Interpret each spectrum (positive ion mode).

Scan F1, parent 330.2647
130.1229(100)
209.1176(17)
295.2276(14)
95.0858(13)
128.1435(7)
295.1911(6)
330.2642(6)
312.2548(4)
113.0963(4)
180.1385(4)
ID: The ion is C18H36NO4+. Confidence 0.99. It comes off at 232 s.
Peaks:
- 330.2642 C18H36NO4+ precursor
- 312.2548 C18H34NO3+
- 295.2276 C18H31O3+
- 130.1229 C7H16NO+
- 128.1435 C8H18N+
- 95.0858 C7H11+

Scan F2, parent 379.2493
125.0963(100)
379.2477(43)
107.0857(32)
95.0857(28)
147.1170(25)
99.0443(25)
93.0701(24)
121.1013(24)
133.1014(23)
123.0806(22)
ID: Likely formula C22H34O5 ([M+H]+, ion C22H35O5+). Confidence 0.80. It comes off at 236 s.
Peaks:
- 379.2477 C22H35O5+ precursor
- 147.1170 C11H15+
- 133.1014 C10H13+
- 125.0963 C8H13O+
- 123.0806 C8H11O+
- 121.1013 C9H13+
- 107.0857 C8H11+
- 99.0443 C5H7O2+
- 95.0857 C7H11+
- 93.0701 C7H9+

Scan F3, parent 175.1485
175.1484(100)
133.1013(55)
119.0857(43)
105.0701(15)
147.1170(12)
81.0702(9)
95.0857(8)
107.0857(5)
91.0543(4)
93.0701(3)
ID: The ion is C13H19+. Confidence 1.00. It comes off at 234 s.
Peaks:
- 175.1484 C13H19+ precursor
- 147.1170 C11H15+
- 133.1013 C10H13+
- 119.0857 C9H11+
- 107.0857 C8H11+
- 105.0701 C8H9+
- 95.0857 C7H11+
- 93.0701 C7H9+
- 91.0543 C7H7+
- 81.0702 C6H9+

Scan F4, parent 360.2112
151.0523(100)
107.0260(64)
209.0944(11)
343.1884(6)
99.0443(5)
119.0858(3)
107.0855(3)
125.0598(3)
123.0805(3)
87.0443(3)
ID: No annotation. It comes off at 227 s.

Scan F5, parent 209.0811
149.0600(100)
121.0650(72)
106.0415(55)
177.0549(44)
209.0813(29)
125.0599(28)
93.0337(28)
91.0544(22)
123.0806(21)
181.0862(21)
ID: The ion is C11H13O4+. Confidence 1.00. It comes off at 227 s.
Peaks:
- 209.0813 C11H13O4+ precursor
- 181.0862 C10H13O3+
- 177.0549 C10H9O3+
- 149.0600 C9H9O2+
- 125.0599 C7H9O2+
- 123.0806 C8H11O+
- 121.0650 C8H9O+
- 106.0415 C7H6O+•
- 93.0337 C6H5O+
- 91.0544 C7H7+

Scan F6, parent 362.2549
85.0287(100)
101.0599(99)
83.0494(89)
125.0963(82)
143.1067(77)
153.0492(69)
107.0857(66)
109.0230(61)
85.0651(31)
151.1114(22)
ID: Likely formula C18H32O6 ([M+NH4]+, ion C18H36NO6+). Confidence 0.96. It comes off at 223 s.
Peaks:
- 151.1114 C10H15O+
- 143.1067 C8H15O2+
- 125.0963 C8H13O+
- 107.0857 C8H11+
- 101.0599 C5H9O2+
- 85.0651 C5H9O+
- 85.0287 C4H5O2+
- 83.0494 C5H7O+

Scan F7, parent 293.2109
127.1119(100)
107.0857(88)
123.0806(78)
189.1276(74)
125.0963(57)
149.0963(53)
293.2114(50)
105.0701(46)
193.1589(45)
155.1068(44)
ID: The ion is C18H29O3+. Confidence 1.00. It comes off at 227 s.
Peaks:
- 293.2114 C18H29O3+ precursor
- 193.1589 C13H21O+
- 189.1276 C13H17O+
- 155.1068 C9H15O2+
- 149.0963 C10H13O+
- 127.1119 C8H15O+
- 125.0963 C8H13O+
- 123.0806 C8H11O+
- 107.0857 C8H11+
- 105.0701 C8H9+

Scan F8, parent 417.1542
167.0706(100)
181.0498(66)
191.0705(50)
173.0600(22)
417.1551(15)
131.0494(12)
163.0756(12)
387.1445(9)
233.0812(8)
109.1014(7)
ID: The ion is C22H25O8+. Confidence 1.00. It comes off at 237 s.
Peaks:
- 417.1551 C22H25O8+ precursor
- 387.1445 C21H23O7+
- 233.0812 C13H13O4+
- 191.0705 C11H11O3+
- 181.0498 C9H9O4+
- 173.0600 C11H9O2+
- 167.0706 C9H11O3+
- 163.0756 C10H11O2+
- 131.0494 C9H7O+
- 109.1014 C8H13+

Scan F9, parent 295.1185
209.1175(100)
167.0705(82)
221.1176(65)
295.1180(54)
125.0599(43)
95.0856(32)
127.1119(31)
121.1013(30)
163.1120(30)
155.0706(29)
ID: Tentative composition C15H19O6+. Confidence 0.79. It comes off at 236 s.
Peaks:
- 295.1180 C15H19O6+ precursor
- 221.1176 C13H17O3+
- 209.1175 C12H17O3+
- 167.0705 C9H11O3+
- 163.1120 C11H15O+
- 155.0706 C8H11O3+
- 127.1119 C8H15O+
- 125.0599 C7H9O2+
- 121.1013 C9H13+
- 95.0856 C7H11+
Structure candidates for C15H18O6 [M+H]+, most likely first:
- 0.12 Tutin, C=C(C)C1C2OC(=O)C1C1(O)C3OC3C3(CO3)C1(C)C2O
- 0.04 Corianin, C=C(C)C1C2OC(=O)C1C1(O)C3OC3C3(O)COC2C31C
- 0.84 not listed

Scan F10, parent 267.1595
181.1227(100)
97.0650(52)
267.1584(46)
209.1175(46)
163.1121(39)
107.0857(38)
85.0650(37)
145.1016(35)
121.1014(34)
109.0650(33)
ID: The ion is C15H23O4+. Confidence 1.00. It comes off at 232 s.
Peaks:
- 267.1584 C15H23O4+ precursor
- 209.1175 C12H17O3+
- 181.1227 C11H17O2+
- 163.1121 C11H15O+
- 145.1016 C11H13+
- 121.1014 C9H13+
- 109.0650 C7H9O+
- 107.0857 C8H11+
- 97.0650 C6H9O+
- 85.0650 C5H9O+

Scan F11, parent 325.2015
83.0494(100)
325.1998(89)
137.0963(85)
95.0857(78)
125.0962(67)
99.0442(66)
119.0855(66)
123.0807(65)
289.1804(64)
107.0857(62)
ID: Likely formula C18H28O5 ([M+H]+, ion C18H29O5+). Confidence 0.81. It comes off at 230 s.
Peaks:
- 325.1998 C18H29O5+ precursor
- 289.1804 C18H25O3+
- 137.0963 C9H13O+
- 125.0962 C8H13O+
- 123.0807 C8H11O+
- 119.0855 C9H11+
- 107.0857 C8H11+
- 99.0442 C5H7O2+
- 95.0857 C7H11+
- 83.0494 C5H7O+

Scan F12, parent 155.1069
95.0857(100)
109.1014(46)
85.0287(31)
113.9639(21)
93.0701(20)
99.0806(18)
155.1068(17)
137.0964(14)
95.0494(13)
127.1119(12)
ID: The ion is C9H15O2+. Confidence 1.00. It comes off at 227 s.
Peaks:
- 155.1068 C9H15O2+ precursor
- 137.0964 C9H13O+
- 127.1119 C8H15O+
- 109.1014 C8H13+
- 99.0806 C6H11O+
- 95.0857 C7H11+
- 95.0494 C6H7O+
- 93.0701 C7H9+
- 85.0287 C4H5O2+

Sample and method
Source given for the study: Homo sapiens
Acquired on: Q Exactive
Study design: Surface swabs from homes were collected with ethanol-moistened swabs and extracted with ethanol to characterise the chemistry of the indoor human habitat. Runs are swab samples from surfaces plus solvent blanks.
Setting: house
Extract: ethanol
Material: surface swab
Dataset: Homechem LCMS data
